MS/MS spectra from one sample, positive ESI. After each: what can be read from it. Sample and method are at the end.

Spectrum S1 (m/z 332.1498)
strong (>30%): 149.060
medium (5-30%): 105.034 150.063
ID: Best structure, with high confidence: Diethylene glycol dibenzoate, O=C(OCCOCCOC(=O)c1ccccc1)c1ccccc1 (C18H18O5, [M+NH4]+). Class: Benzene and substituted derivatives. Retention time: 0.1 min.
Assigned peaks: 105.034 = C7H5O+ benzoyl; 149.060 = C9H9O2+ (*CCOC(=O)c1ccccc1)
Candidates for C18H18O5 [M+NH4]+, with the chance of each: 97% Diethylene glycol dibenzoate, O=C(OCCOCCOC(=O)c1ccccc1)c1ccccc1; 3% something else

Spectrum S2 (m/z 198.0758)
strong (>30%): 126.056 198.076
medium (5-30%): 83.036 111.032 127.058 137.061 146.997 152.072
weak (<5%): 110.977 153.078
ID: Ion formula probably C9H12NO4+. Retention time: 0.4 min.
Assigned peaks: 126.056 = C6H8NO2+; 137.061 = C8H9O2+; 152.072 = C8H10NO2+; 198.076 = C9H12NO4+ (precursor)

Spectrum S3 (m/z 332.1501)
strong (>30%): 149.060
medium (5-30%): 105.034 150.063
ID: Best structure, with high confidence: Diethylene glycol dibenzoate, O=C(OCCOCCOC(=O)c1ccccc1)c1ccccc1 (C18H18O5, [M+NH4]+). Class: Benzene and substituted derivatives. Retention time: 0.5 min.
Assigned peaks: 105.034 = C7H5O+ benzoyl; 149.060 = C9H9O2+ (*CCOC(=O)c1ccccc1)
Candidates for C18H18O5 [M+NH4]+, with the chance of each: 97% Diethylene glycol dibenzoate, O=C(OCCOCCOC(=O)c1ccccc1)c1ccccc1; 3% something else

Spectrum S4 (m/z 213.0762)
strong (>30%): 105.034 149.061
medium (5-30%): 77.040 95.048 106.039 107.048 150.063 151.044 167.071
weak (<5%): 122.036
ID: Ion C10H13O5+, likely [M+H]+ of C10H12O5; structure open. Retention time: 0.9 min.
Assigned peaks: 77.040 = C6H5+; 95.048 = C6H7O+; 105.034 = C7H5O+; 107.048 = C7H7O+; 149.061 = C9H9O2+; 167.071 = C9H11O3+

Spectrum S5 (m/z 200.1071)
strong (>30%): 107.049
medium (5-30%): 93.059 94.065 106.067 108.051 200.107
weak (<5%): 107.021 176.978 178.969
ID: Ion C13H14NO+, likely [M+H]+ of C13H13NO; structure open. Retention time: 1.1 min.
Assigned peaks: 94.065 = C6H8N+; 106.067 = C7H8N+; 107.049 = C7H7O+; 200.107 = C13H14NO+ (precursor)

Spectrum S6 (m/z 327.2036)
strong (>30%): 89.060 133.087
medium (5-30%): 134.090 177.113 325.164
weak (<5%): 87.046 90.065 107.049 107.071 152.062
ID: Best structure, with high confidence: heptaethylene glycol, OCCOCCOCCOCCOCCOCCOCCO (C14H30O8, [M+H]+). Class: Organooxygen compounds. Retention time: 2.6 min.
Assigned peaks: 87.046 = C4H7O2+; 89.060 = C4H9O2+ (*CCOCCO); 107.071 = C4H11O3+ (*OCCOCCO); 133.087 = C6H13O3+ (*CCOCCOCCO); 177.113 = C8H17O4+ (*CCOCCOCCOCCO)
Candidates for C14H30O8 [M+H]+, with the chance of each: 93% heptaethylene glycol, OCCOCCOCCOCCOCCOCCOCCO; 7% something else

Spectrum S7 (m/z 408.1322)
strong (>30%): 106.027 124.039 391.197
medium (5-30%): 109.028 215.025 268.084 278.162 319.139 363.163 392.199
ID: Ion C19H22NO9+, likely [M+H]+ of C19H21NO9; structure open. Class: Organooxygen compounds. Retention time: 2.8 min.
Assigned peaks: 106.027 = C6H4NO+; 109.028 = C6H5O2+; 124.039 = C6H6NO2+; 268.084 = C12H14NO6+

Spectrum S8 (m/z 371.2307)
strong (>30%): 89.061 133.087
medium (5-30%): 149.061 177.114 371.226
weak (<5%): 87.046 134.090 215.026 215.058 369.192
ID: Best structure, with high confidence: Octaethylene glycol, OCCOCCOCCOCCOCCOCCOCCOCCO (C16H34O9, [M+H]+). Class: Organooxygen compounds. Retention time: 2.8 min.
Assigned peaks: 87.046 = C4H7O2+; 89.061 = C4H9O2+ (*CCOCCO); 133.087 = C6H13O3+ (*CCOCCOCCO); 149.061 = C9H9O2+; 177.114 = C8H17O4+ (*CCOCCOCCOCCO); 371.226 = C16H35O9+ (precursor)
Candidates for C16H34O9 [M+H]+, with the chance of each: 91% Octaethylene glycol, OCCOCCOCCOCCOCCOCCOCCOCCO; 9% something else

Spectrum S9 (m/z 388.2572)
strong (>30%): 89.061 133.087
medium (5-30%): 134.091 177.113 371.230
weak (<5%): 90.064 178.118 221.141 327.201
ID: Best structure, with high confidence: Octaethylene glycol, OCCOCCOCCOCCOCCOCCOCCOCCO (C16H34O9, [M+NH4]+). Class: Organooxygen compounds. Retention time: 2.8 min.
Assigned peaks: 89.061 = C4H9O2+ (*CCOCCO); 133.087 = C6H13O3+ (*CCOCCOCCO); 177.113 = C8H17O4+ (*CCOCCOCCOCCO); 327.201 = C14H31O8+ (*OCCOCCOCCOCCOCCOCCOCCO); 371.230 = C16H35O9+
Candidates for C16H34O9 [M+NH4]+, with the chance of each: 93% Octaethylene glycol, OCCOCCOCCOCCOCCOCCOCCOCCO; 7% something else

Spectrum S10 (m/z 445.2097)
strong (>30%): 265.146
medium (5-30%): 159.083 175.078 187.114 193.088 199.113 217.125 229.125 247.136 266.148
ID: [M+H]+ of C21H32O10; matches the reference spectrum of CC(C=CC1(O)C2(C)COC1(C)CC(OC1OC(CO)C(O)C(O)C1O)C2)=CC(=O)O. Stereochemistry is not determined. Belongs to Lipids and lipid-like molecules > Prenol lipids. Retention time: 2.9 min.
Assigned peaks: 159.083 = C11H11O+; 187.114 = C13H15O+; 193.088 = C11H13O3+; 199.113 = C14H15O+; 217.125 = C14H17O2+; 229.125 = C15H17O2+; 247.136 = C15H19O3+; 265.146 = C15H21O4+

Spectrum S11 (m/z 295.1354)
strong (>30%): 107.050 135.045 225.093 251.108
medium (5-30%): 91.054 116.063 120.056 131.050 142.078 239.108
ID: Composition C19H19O3+; not identified further. Retention time: 2.9 min.
Assigned peaks: 91.054 = C7H7+; 107.050 = C7H7O+; 131.050 = C9H7O+; 135.045 = C8H7O2+; 225.093 = C15H13O2+; 239.108 = C16H15O2+; 251.108 = C17H15O2+

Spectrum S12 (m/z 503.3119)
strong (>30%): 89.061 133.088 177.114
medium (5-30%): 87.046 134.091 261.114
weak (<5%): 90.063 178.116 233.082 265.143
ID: Best structure, with high confidence: undecaethylene glycol, OCCOCCOCCOCCOCCOCCOCCOCCOCCOCCOCCO (C22H46O12, [M+H]+). Class: Organooxygen compounds. Retention time: 3.2 min.
Assigned peaks: 87.046 = C4H7O2+; 89.061 = C4H9O2+ (*CCOCCO); 133.088 = C6H13O3+ (*CCOCCOCCO); 177.114 = C8H17O4+ (*CCOCCOCCOCCO); 261.114 = C15H17O4+; 265.143 = C15H21O4+
Candidates for C22H46O12 [M+H]+, with the chance of each: 95% undecaethylene glycol, OCCOCCOCCOCCOCCOCCOCCOCCOCCOCCOCCO; 5% something else

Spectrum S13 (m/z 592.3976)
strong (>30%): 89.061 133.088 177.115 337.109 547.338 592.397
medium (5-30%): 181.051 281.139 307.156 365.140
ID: Composition C26H58NO13+; not identified further. Class: Organooxygen compounds. Retention time: 3.3 min.
Assigned peaks: 89.061 = C4H9O2+; 133.088 = C6H13O3+; 181.051 = C9H9O4+; 281.139 = C15H21O5+; 307.156 = C17H23O5+; 547.338 = C24H51O13+; 592.397 = C26H58NO13+ (precursor)

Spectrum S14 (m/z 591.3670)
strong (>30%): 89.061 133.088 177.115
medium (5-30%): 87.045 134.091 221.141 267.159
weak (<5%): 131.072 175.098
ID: Best structure, with high confidence: HO-PEG13-OH, OCCOCCOCCOCCOCCOCCOCCOCCOCCOCCOCCOCCOCCO (C26H54O14, [M+H]+). Class: Organooxygen compounds. Retention time: 3.4 min.
Assigned peaks: 87.045 = C4H7O2+; 89.061 = C4H9O2+ (*CCOCCO); 133.088 = C6H13O3+ (*CCOCCOCCO); 175.098 = C8H15O4+; 221.141 = C10H21O5+ (*CCOCCOCCOCCOCCO); 267.159 = C15H23O4+
Candidates for C26H54O14 [M+H]+, with the chance of each: 93% HO-PEG13-OH, OCCOCCOCCOCCOCCOCCOCCOCCOCCOCCOCCOCCOCCO; 7% something else

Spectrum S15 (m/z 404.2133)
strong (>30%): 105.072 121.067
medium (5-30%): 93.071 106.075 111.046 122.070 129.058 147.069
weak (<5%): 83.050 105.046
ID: Ion C22H30NO6+, likely [M+NH4]+ of C22H26O6; structure open. Retention time: 5.3 min.
Assigned peaks: 93.071 = C7H9+; 105.072 = C8H9+; 111.046 = C6H7O2+
Candidates for C22H26O6 [M+NH4]+, with the chance of each: 47% Cc1ccc(C2OC3COC(c4ccc(C)cc4)OC3C(C(O)CO)O2)cc1; 9% Cc1ccc(C2OCC(C(O)C(O)C3COC(c4ccc(C)cc4)O3)O2)cc1; 4% Cc1ccccc1C1OC2COC(c3ccccc3C)OC2C(C(O)CO)O1; 3% Cc1ccc(C2OCC(C3OC(c4ccc(C)cc4)OC3C(O)CO)O2)cc1; 37% something else

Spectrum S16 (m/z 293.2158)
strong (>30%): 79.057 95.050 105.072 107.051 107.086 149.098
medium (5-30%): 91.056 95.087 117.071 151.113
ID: Composition C18H29O3+; not identified further. Retention time: 5.5 min.
Assigned peaks: 91.056 = C7H7+; 95.050 = C6H7O+; 95.087 = C7H11+; 105.072 = C8H9+; 107.051 = C7H7O+; 107.086 = C8H11+; 117.071 = C9H9+; 149.098 = C10H13O+; 151.113 = C10H15O+

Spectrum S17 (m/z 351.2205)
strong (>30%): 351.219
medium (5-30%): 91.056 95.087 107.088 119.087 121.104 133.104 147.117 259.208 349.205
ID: Composition C20H31O5+; not identified further. Retention time: 5.5 min.
Assigned peaks: 91.056 = C7H7+; 95.087 = C7H11+; 119.087 = C9H11+; 147.117 = C11H15+; 259.208 = C18H27O+; 351.219 = C20H31O5+ (precursor)

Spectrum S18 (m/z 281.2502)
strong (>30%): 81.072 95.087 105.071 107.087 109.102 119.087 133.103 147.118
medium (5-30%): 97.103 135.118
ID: Ion formula probably C18H33O2+. Retention time: 6.1 min.
Assigned peaks: 81.072 = C6H9+; 95.087 = C7H11+; 97.103 = C7H13+; 105.071 = C8H9+; 107.087 = C8H11+; 109.102 = C8H13+; 119.087 = C9H11+; 133.103 = C10H13+; 135.118 = C10H15+; 147.118 = C11H15+

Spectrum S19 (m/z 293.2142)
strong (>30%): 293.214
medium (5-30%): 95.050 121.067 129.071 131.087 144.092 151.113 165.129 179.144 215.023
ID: Composition C18H29O3+; not identified further. Retention time: 6.3 min.
Assigned peaks: 95.050 = C6H7O+; 121.067 = C8H9O+; 129.071 = C10H9+; 131.087 = C10H11+; 151.113 = C10H15O+; 165.129 = C11H17O+; 179.144 = C12H19O+; 293.214 = C18H29O3+ (precursor)

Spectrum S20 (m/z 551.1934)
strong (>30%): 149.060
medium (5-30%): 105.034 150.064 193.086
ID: Composition C30H31O10+; not identified further. Class: Benzene and substituted derivatives. Retention time: 6.7 min.
Assigned peaks: 105.034 = C7H5O+; 149.060 = C9H9O2+; 193.086 = C11H13O3+

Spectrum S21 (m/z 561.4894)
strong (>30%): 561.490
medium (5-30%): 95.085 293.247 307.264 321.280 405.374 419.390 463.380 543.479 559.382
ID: Composition C36H65O4+; not identified further. Class: Fatty Acyls. Retention time: 6.9 min.
Assigned peaks: 95.085 = C7H11+; 293.247 = C19H33O2+; 307.264 = C20H35O2+; 321.280 = C21H37O2+; 405.374 = C27H49O2+; 419.390 = C28H51O2+; 463.380 = C29H51O4+; 543.479 = C36H63O3+; 561.490 = C36H65O4+ (precursor)

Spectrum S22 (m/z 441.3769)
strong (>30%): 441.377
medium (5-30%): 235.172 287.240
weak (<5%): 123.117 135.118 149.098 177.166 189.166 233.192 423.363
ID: Formula C30H48O2, ion [M+H]+. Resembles 11-oxo-alpha-amyrin (CC1CCC2(C)CCC3(C)C(=CC(=O)C4C5(C)CCC(O)C(C)(C)C5CCC43C)C2C1C) but not peak for peak; possibly an isomer. Retention time: 9.0 min.
Assigned peaks: 123.117 = C9H15+; 135.118 = C10H15+; 149.098 = C10H13O+; 177.166 = C13H21+; 189.166 = C14H21+; 233.192 = C16H25O+; 235.172 = C15H23O2+; 287.240 = C20H31O+; 423.363 = C30H47O+; 441.377 = C30H49O2+ (precursor)

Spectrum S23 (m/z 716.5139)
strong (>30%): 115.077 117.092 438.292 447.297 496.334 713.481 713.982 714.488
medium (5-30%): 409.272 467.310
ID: No confident match or formula. Retention time: 9.4 min.

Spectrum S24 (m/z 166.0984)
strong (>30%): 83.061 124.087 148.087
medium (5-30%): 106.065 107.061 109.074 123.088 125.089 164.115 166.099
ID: Ion C8H12N3O+, likely [M+H]+ of C8H11N3O; structure open. Retention time: 12.2 min.
Assigned peaks: 83.061 = C4H7N2+; 106.065 = C7H8N+; 107.061 = C6H7N2+; 124.087 = C6H10N3+; 148.087 = C8H10N3+; 166.099 = C8H12N3O+ (precursor)

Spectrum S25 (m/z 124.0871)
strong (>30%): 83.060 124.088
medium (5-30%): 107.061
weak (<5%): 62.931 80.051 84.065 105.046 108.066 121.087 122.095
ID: Composition C6H10N3+; not identified further. Class: Diazines. Retention time: 12.2 min.
Assigned peaks: 80.051 = C5H6N+; 83.060 = C4H7N2+; 107.061 = C6H7N2+; 124.088 = C6H10N3+ (precursor)

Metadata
Source: Homo sapiens
MS platform: maXis
Study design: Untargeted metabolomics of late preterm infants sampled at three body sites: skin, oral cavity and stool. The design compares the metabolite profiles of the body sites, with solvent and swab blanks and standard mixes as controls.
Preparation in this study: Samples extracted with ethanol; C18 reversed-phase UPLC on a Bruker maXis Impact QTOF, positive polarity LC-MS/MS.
Material: oral cavity swab
Clinical group: healthy late preterm infant
Method: C18 RP-UPLC maXis Impact positive mode
Keywords: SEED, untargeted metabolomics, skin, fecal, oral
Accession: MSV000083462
